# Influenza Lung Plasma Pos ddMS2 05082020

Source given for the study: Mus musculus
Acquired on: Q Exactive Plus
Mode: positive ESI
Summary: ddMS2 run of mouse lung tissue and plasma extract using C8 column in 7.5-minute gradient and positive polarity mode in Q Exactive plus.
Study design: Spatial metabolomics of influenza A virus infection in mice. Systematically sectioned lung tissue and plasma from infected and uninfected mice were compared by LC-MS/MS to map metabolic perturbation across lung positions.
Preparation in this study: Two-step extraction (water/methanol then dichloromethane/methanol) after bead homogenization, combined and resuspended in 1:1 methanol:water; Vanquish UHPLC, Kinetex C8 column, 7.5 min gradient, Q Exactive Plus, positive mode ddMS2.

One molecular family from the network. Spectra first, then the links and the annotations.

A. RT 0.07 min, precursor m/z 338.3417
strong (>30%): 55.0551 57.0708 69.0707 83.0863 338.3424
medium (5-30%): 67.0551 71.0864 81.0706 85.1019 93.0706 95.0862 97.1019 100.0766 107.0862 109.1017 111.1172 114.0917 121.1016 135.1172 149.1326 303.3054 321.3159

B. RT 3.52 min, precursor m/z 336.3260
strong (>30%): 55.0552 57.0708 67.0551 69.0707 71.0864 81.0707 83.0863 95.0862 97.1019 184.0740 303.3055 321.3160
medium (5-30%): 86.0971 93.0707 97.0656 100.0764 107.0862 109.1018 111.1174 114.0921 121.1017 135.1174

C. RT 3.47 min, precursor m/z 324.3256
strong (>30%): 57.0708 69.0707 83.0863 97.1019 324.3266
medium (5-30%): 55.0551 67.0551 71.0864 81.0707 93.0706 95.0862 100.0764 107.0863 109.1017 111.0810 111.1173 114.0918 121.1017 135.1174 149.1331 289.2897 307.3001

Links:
A = C +CH2 (14.0161)
A = B +H2 (2.0157)

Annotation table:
A: FA 22:1 amide, C22H43NO, [M+H]+ (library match). Double-bond position and branching are not determined.
C: Composition C21H42NO+; not identified further.
B: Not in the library, but it fragments like FA 22:1 amide offset by -2.0157 = -H2. Likely C22H41NO, observed as [M+H]+. Suggests two fewer hydrogens (one more ring or double bond). The link is tentative.
